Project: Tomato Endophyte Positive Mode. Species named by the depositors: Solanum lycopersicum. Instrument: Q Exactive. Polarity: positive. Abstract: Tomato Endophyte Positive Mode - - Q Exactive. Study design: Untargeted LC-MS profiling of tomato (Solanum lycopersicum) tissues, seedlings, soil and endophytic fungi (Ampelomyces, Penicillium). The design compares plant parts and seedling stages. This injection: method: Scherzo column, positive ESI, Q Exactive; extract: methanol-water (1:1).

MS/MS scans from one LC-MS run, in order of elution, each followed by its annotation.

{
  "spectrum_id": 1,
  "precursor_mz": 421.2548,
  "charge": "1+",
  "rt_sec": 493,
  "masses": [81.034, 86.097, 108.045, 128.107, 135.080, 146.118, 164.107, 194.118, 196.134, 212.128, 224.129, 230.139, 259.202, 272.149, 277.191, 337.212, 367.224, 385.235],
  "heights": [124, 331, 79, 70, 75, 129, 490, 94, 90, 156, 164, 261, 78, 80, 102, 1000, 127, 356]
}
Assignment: Tentative composition C19H37N2O8+.
Possible structures for C19H36N2O8 [M+H]+ (probability): COC(=O)C(CC(C)C)NC(=O)C(CC(C)C)NCC(=O)C(O)C(O)C(O)CO (in silico): 0.15; not listed: 0.85
Fragment ions: 81.034 C5H5O+; 86.097 C5H12N+; 108.045 C6H6NO+; 128.107 C7H14NO+; 135.080 C9H11O+; 146.118 C7H16NO2+; 164.107 C10H14NO+; 194.118 C11H16NO2+; 196.134 C11H18NO2+; 212.128 C11H18NO3+; 224.129 C12H18NO3+; 230.139 C11H20NO4+; 259.202 C13H27N2O3+; 272.149 C13H22NO5+; 277.191 C16H25N2O2+; 337.212 C18H29N2O4+; 367.224 C19H31N2O5+; 385.235 C19H33N2O6+

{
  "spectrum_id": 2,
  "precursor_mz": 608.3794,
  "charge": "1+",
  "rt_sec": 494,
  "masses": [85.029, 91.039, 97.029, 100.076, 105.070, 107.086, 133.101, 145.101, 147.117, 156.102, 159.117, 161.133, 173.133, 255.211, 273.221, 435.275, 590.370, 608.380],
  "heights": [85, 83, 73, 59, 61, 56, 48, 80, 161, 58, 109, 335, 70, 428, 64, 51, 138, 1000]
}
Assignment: Composition C33H54NO9+; not identified further. Likely class: Steroids and steroid derivatives.
Fragment ions: 85.029 C4H5O2+; 91.039 C3H7O3+; 97.029 C5H5O2+; 100.076 C5H10NO+; 105.070 C8H9+; 107.086 C8H11+; 133.101 C10H13+; 145.101 C11H13+; 147.117 C11H15+; 156.102 C8H14NO2+; 159.117 C12H15+; 161.133 C12H17+; 173.133 C13H17+; 255.211 C19H27+; 273.221 C19H29O+; 435.275 C25H39O6+; 590.370 C33H52NO8+; 608.380 C33H54NO9+ (precursor)

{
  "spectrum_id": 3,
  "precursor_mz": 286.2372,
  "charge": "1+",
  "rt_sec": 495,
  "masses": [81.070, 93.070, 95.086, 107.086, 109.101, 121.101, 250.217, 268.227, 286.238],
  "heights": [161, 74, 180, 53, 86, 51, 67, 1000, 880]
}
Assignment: Ion C16H32NO3+, likely [M+H]+ of C16H31NO3; structure open.
Fragment ions: 81.070 C6H9+; 93.070 C7H9+; 95.086 C7H11+; 107.086 C8H11+; 109.101 C8H13+; 121.101 C9H13+; 250.217 C16H28NO+; 268.227 C16H30NO2+; 286.238 C16H32NO3+ (precursor)

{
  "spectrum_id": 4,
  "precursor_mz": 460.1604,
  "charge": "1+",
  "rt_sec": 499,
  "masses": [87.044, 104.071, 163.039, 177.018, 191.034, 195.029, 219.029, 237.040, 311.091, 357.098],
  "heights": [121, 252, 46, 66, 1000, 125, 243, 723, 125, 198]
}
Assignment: Composition C23H26NO9+; not identified further.
Fragment ions: 87.044 C4H7O2+; 104.071 C4H10NO2+; 163.039 C9H7O3+; 177.018 C9H5O4+; 191.034 C10H7O4+; 195.029 C9H7O5+; 219.029 C11H7O5+; 237.040 C11H9O6+; 311.091 C18H15O5+; 357.098 C19H17O7+

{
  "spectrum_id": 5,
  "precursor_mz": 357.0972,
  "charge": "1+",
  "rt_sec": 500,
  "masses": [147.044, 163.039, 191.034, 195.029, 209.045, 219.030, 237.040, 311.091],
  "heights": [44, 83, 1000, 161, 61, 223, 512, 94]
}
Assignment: Composition C19H17O7+; not identified further. May be an in-source fragment of 4.
Fragment ions: 147.044 C9H7O2+; 163.039 C9H7O3+; 191.034 C10H7O4+; 195.029 C9H7O5+; 209.045 C10H9O5+; 219.030 C11H7O5+; 237.040 C11H9O6+; 311.091 C18H15O5+

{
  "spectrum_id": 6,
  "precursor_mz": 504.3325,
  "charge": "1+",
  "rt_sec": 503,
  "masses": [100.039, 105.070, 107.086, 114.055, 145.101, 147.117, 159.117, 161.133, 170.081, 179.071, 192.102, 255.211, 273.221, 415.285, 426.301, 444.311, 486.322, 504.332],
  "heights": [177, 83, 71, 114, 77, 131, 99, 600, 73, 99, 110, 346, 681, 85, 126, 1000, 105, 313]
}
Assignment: Composition C29H46NO6+; not identified further. Likely class: Steroids and steroid derivatives.
Fragment ions: 100.039 C4H6NO2+; 105.070 C8H9+; 107.086 C8H11+; 114.055 C5H8NO2+; 145.101 C11H13+; 147.117 C11H15+; 159.117 C12H15+; 161.133 C12H17+; 170.081 C8H12NO3+; 179.071 C10H11O3+; 192.102 C11H14NO2+; 255.211 C19H27+; 273.221 C19H29O+; 415.285 C26H39O4+; 426.301 C27H40NO3+; 444.311 C27H42NO4+; 486.322 C29H44NO5+; 504.332 C29H46NO6+ (precursor)

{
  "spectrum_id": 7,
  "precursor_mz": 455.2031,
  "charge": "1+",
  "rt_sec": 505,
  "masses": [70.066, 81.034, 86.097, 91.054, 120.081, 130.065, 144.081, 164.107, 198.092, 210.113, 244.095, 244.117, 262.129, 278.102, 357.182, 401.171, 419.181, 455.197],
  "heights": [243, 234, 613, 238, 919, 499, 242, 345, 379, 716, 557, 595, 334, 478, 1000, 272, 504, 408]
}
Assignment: Ion C21H31N2O9+, likely [M+H]+ of C21H30N2O9; structure open. Likely class: Carboxylic acids and derivatives.
Fragment ions: 70.066 C4H8N+; 81.034 C5H5O+; 86.097 C5H12N+; 91.054 C7H7+; 120.081 C8H10N+; 130.065 C9H8N+; 144.081 C10H10N+; 164.107 C10H14NO+; 198.092 C13H12NO+; 210.113 C11H16NO3+; 244.095 C11H16O6+•; 244.117 C11H18NO5+; 262.129 C11H20NO6+; 278.102 C14H16NO5+; 357.182 C20H25N2O4+; 401.171 C21H25N2O6+; 419.181 C21H27N2O7+

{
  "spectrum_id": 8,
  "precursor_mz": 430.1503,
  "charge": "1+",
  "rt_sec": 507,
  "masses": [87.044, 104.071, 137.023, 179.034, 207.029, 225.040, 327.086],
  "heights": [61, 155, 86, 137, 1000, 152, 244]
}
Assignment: Ion C22H24NO8+, likely [M+H]+ of C22H23NO8; structure open.
Fragment ions: 87.044 C4H7O2+; 104.071 C4H10NO2+; 137.023 C7H5O3+; 179.034 C9H7O4+; 207.029 C10H7O5+; 225.040 C10H9O6+; 327.086 C18H15O6+

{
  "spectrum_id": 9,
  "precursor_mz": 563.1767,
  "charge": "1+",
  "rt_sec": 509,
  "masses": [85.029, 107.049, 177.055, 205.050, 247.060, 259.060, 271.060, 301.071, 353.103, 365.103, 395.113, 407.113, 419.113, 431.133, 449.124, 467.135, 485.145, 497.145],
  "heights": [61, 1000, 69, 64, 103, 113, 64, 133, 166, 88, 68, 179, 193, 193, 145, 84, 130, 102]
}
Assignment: Composition C27H31O13+; not identified further.
Fragment ions: 85.029 C4H5O2+; 107.049 C7H7O+; 177.055 C10H9O3+; 205.050 C11H9O4+; 247.060 C13H11O5+; 259.060 C14H11O5+; 271.060 C15H11O5+; 301.071 C16H13O6+; 353.103 C20H17O6+; 365.103 C21H17O6+; 395.113 C22H19O7+; 419.113 C24H19O7+; 431.133 C22H23O9+; 449.124 C25H21O8+; 467.135 C25H23O9+; 485.145 C25H25O10+; 497.145 C26H25O10+

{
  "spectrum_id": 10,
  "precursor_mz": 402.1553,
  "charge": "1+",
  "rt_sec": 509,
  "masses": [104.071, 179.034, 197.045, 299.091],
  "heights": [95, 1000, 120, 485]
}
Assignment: Tentative composition C21H24NO7+.
Fragment ions: 104.071 C4H10NO2+; 179.034 C9H7O4+; 197.045 C9H9O5+; 299.091 C17H15O5+

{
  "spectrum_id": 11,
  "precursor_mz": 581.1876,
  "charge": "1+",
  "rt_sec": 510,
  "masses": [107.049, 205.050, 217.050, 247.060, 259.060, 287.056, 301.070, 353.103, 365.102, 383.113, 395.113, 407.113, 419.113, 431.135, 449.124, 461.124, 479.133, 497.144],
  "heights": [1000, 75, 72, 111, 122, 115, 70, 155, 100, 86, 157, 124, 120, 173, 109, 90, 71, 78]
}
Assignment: Ion C27H33O14+, likely [M+H]+ of C27H32O14; structure open.
Possible structures for C27H34O15 [M+H-H2O]+ (probability): Phloretin + C-Hex, C-Hex, O=C(CCc1ccc(O)cc1)c1c(O)c(C2OC(CO)C(O)C(O)C2O)c(O)c(C2OC(CO)C(O)C(O)C2O)c1O: 0.10; not listed: 0.90
Fragment ions: 107.049 C7H7O+; 205.050 C11H9O4+; 217.050 C12H9O4+; 247.060 C13H11O5+; 259.060 C14H11O5+; 287.056 C15H11O6+; 353.103 C20H17O6+; 383.113 C21H19O7+; 419.113 C24H19O7+; 431.135 C22H23O9+; 449.124 C25H21O8+; 461.124 C26H21O8+; 479.133 C26H23O9+; 497.144 C26H25O10+

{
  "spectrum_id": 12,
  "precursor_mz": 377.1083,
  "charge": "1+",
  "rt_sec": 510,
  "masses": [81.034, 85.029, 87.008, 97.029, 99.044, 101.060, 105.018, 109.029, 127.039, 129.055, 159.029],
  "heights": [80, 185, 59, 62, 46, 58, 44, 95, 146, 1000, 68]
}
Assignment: Composition C15H21O11+; not identified further.
Fragment ions: 81.034 C5H5O+; 85.029 C4H5O2+; 87.008 C3H3O3+; 97.029 C5H5O2+; 99.044 C5H7O2+; 101.060 C5H9O2+; 105.018 C3H5O4+; 109.029 C6H5O2+; 127.039 C6H7O3+; 129.055 C6H9O3+; 159.029 C6H7O5+

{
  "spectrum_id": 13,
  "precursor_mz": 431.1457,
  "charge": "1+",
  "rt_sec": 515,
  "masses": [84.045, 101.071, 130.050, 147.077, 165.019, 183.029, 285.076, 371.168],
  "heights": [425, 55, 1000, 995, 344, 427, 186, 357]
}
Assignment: Ion C21H23N2O8+, likely [M+H]+ of C21H22N2O8; structure open.
Fragment ions: 84.045 C4H6NO+; 101.071 C4H9N2O+; 130.050 C5H8NO3+; 147.077 C5H11N2O3+; 165.019 C8H5O4+; 183.029 C8H7O5+; 285.076 C16H13O5+

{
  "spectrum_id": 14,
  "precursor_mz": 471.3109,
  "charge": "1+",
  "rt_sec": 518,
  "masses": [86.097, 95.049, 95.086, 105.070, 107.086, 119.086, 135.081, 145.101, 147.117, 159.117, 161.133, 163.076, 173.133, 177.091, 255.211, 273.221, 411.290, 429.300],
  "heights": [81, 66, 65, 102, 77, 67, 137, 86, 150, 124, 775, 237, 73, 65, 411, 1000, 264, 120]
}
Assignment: Tentative composition C29H43O5+.
Fragment ions: 95.049 C6H7O+; 95.086 C7H11+; 105.070 C8H9+; 107.086 C8H11+; 119.086 C9H11+; 135.081 C9H11O+; 145.101 C11H13+; 147.117 C11H15+; 159.117 C12H15+; 161.133 C12H17+; 163.076 C10H11O2+; 173.133 C13H17+; 177.091 C11H13O2+; 255.211 C19H27+; 273.221 C19H29O+; 411.290 C27H39O3+; 429.300 C27H41O4+

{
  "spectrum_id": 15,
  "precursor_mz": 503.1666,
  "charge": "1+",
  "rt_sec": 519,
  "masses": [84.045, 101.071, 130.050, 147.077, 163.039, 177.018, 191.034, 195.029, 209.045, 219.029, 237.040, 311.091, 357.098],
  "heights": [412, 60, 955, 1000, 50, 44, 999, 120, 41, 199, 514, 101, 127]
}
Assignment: Ion C24H27N2O10+, likely [M+H]+ of C24H26N2O10; structure open.
Fragment ions: 84.045 C4H6NO+; 101.071 C4H9N2O+; 130.050 C5H8NO3+; 147.077 C5H11N2O3+; 163.039 C9H7O3+; 177.018 C9H5O4+; 191.034 C10H7O4+; 195.029 C9H7O5+; 209.045 C10H9O5+; 219.029 C11H7O5+; 237.040 C11H9O6+; 311.091 C18H15O5+; 357.098 C19H17O7+

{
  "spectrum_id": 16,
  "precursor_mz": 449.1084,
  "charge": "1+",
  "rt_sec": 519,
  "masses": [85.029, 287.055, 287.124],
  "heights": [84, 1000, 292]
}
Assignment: Composition C21H21O11+; not identified further. Likely class: Flavonoids.
Fragment ions: 85.029 C4H5O2+; 287.055 C15H11O6+

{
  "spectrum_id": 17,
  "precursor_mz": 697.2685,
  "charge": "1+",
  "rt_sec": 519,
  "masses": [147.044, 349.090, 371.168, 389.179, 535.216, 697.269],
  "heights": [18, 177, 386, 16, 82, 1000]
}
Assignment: Ion C31H46NaO16+, likely [M+Na]+ of C31H46O16; structure open. Likely class: Fatty Acyls.
Fragment ions: 147.044 C9H7O2+; 349.090 C15H18NaO8+; 371.168 C16H28NaO8+; 389.179 C16H30NaO9+; 535.216 C25H36NaO11+; 697.269 C31H46NaO16+ (precursor)

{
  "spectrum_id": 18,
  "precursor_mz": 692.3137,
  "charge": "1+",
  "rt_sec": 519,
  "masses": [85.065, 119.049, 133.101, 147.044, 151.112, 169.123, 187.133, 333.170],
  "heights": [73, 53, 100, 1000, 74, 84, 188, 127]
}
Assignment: Ion C31H50NO16+, likely [M+NH4]+ of C31H46O16; structure open.
Fragment ions: 85.065 C5H9O+; 119.049 C8H7O+; 133.101 C10H13+; 147.044 C9H7O2+; 151.112 C10H15O+; 169.123 C10H17O2+; 187.133 C10H19O3+; 333.170 C19H25O5+

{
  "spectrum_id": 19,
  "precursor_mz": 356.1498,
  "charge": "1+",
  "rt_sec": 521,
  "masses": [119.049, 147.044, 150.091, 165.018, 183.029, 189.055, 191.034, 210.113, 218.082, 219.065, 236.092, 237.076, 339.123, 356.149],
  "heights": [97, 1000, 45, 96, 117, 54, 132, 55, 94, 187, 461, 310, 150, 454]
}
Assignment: Composition C20H22NO5+; not identified further.
Fragment ions: 119.049 C8H7O+; 147.044 C9H7O2+; 150.091 C9H12NO+; 165.018 C8H5O4+; 183.029 C8H7O5+; 189.055 C11H9O3+; 191.034 C10H7O4+; 210.113 C11H16NO3+; 218.082 C12H12NO3+; 219.065 C12H11O4+; 236.092 C12H14NO4+; 237.076 C12H13O5+; 339.123 C20H19O5+; 356.149 C20H22NO5+ (precursor)

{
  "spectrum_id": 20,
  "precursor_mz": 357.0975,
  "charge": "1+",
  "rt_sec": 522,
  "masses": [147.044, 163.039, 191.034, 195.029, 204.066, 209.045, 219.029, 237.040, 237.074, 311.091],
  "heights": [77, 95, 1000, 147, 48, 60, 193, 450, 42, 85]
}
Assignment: Ion C19H17O7+, likely [M+H]+ of C19H16O7; structure open.
Fragment ions: 147.044 C9H7O2+; 163.039 C9H7O3+; 191.034 C10H7O4+; 195.029 C9H7O5+; 209.045 C10H9O5+; 219.029 C11H7O5+; 237.040 C11H9O6+; 311.091 C18H15O5+

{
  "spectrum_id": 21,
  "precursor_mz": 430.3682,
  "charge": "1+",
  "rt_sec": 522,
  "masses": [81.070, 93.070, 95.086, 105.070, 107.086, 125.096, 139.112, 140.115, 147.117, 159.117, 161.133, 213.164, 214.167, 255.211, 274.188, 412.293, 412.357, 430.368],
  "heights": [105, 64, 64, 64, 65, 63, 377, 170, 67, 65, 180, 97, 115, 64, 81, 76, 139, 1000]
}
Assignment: Ion C28H48NO2+, likely [M+H]+ of C28H47NO2; structure open. Likely class: Steroids and steroid derivatives.
Possible structures for C28H47NO2 [M+H]+ (probability): 28-Methylspirosolan-3-ol, CC1CCC2(OC3CC4C5CCC6CC(O)CCC6(C)C5CCC4(C)C3C2C)N(C)C1: 0.23; COC1CCC2(C)C(CCC3C2CCC2(C)C3CC3OC4(CCC(C)CN4)C(C)C32)C1: 0.10; CCC1C2C(CC3C4CCC5CC(O)CCC5(C)C4CCC32C)OC12CCC(C)CN2: 0.08; not listed: 0.59
Fragment ions: 81.070 C6H9+; 93.070 C7H9+; 95.086 C7H11+; 105.070 C8H9+; 107.086 C8H11+; 125.096 C8H13O+; 139.112 C9H15O+; 147.117 C11H15+; 159.117 C12H15+; 161.133 C12H17+; 213.164 C16H21+; 255.211 C19H27+; 412.357 C28H46NO+; 430.368 C28H48NO2+ (precursor)

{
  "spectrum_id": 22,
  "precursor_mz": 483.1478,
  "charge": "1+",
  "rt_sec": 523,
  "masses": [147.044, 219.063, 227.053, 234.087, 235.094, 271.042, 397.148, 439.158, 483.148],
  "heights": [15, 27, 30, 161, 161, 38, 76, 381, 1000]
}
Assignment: Ion C20H28NaO12+, likely [M+Na]+ of C20H28O12; structure open.
Possible structures for C20H28O12 [M+Na]+ (probability): COc1cc(CCCO)cc(OC)c1OC1OC(COC(=O)CC(=O)O)C(O)C(O)C1O (in silico): 0.15; not listed: 0.85
Fragment ions: 147.044 C9H7O2+; 219.063 C10H12NaO4+; 227.053 C8H12NaO6+; 234.087 C11H15NaO4+•; 235.094 C11H16NaO4+; 271.042 C9H12NaO8+; 397.148 C17H26NaO9+; 439.158 C19H28NaO10+; 483.148 C20H28NaO12+ (precursor)

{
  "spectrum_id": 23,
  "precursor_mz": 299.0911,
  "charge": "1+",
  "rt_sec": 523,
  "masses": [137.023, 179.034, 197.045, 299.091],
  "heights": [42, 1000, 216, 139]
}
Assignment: Tentative composition C17H15O5+.
Fragment ions: 137.023 C7H5O3+; 179.034 C9H7O4+; 197.045 C9H9O5+; 299.091 C17H15O5+ (precursor)

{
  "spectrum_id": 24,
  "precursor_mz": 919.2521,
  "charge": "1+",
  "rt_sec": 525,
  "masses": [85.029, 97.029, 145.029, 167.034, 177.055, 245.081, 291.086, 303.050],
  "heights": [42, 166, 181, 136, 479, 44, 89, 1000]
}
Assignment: Composition C42H47O23+; not identified further. Likely class: Flavonoids.
Fragment ions: 85.029 C4H5O2+; 97.029 C5H5O2+; 145.029 C9H5O2+; 167.034 C8H7O4+; 177.055 C10H9O3+; 245.081 C14H13O4+; 291.086 C15H15O6+; 303.050 C15H11O7+

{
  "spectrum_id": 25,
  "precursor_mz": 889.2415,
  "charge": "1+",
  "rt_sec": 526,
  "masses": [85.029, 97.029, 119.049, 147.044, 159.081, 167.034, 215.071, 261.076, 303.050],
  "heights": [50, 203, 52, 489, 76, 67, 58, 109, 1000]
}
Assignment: Composition C41H45O22+; not identified further. Likely class: Flavonoids.
Fragment ions: 85.029 C4H5O2+; 97.029 C5H5O2+; 119.049 C8H7O+; 147.044 C9H7O2+; 159.081 C11H11O+; 167.034 C8H7O4+; 215.071 C13H11O3+; 261.076 C14H13O5+; 303.050 C15H11O7+

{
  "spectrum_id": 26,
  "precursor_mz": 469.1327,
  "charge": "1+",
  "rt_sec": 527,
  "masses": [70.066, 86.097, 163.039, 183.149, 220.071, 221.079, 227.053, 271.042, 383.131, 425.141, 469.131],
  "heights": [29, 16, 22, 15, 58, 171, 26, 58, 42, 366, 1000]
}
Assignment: Ion C19H26NaO12+, likely [M+Na]+ of C19H26O12; structure open.
Fragment ions: 163.039 C9H7O3+; 220.071 C10H13NaO4+•; 221.079 C10H14NaO4+; 227.053 C8H12NaO6+; 271.042 C9H12NaO8+; 383.131 C16H24NaO9+; 425.141 C18H26NaO10+; 469.131 C19H26NaO12+ (precursor)

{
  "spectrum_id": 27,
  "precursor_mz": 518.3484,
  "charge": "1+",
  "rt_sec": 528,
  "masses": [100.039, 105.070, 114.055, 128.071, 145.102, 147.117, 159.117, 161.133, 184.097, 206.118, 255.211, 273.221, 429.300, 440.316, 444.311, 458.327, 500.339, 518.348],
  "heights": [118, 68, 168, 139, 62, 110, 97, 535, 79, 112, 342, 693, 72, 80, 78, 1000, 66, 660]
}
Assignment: Composition C30H48NO6+; not identified further. Likely class: Steroids and steroid derivatives.
Fragment ions: 100.039 C4H6NO2+; 105.070 C8H9+; 114.055 C5H8NO2+; 128.071 C6H10NO2+; 145.102 C11H13+; 147.117 C11H15+; 159.117 C12H15+; 161.133 C12H17+; 184.097 C9H14NO3+; 206.118 C12H16NO2+; 255.211 C19H27+; 273.221 C19H29O+; 429.300 C27H41O4+; 440.316 C28H42NO3+; 444.311 C27H42NO4+; 458.327 C28H44NO4+; 500.339 C30H46NO5+; 518.348 C30H48NO6+ (precursor)

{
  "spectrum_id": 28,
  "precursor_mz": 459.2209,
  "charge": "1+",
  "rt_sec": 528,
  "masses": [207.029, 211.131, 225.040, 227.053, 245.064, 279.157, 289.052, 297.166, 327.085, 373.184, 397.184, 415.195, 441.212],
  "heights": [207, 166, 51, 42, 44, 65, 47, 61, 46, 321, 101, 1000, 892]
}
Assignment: Ion C20H36NaO10+, likely [M+Na]+ of C20H36O10; structure open. Likely class: Fatty Acyls.
Fragment ions: 207.029 C10H7O5+; 211.131 C10H20NaO3+; 225.040 C10H9O6+; 227.053 C8H12NaO6+; 245.064 C8H14NaO7+; 279.157 C14H24NaO4+; 289.052 C9H14NaO9+; 373.184 C16H30NaO8+; 397.184 C18H30NaO8+; 415.195 C18H32NaO9+

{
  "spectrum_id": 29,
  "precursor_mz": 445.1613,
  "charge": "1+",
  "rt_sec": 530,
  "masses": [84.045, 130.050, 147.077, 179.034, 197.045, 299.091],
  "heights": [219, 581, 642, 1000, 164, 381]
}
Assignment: Ion C22H25N2O8+, likely [M+H]+ of C22H24N2O8; structure open. Likely class: Flavonoids.
Fragment ions: 84.045 C4H6NO+; 130.050 C5H8NO3+; 147.077 C5H11N2O3+; 179.034 C9H7O4+; 197.045 C9H9O5+; 299.091 C17H15O5+
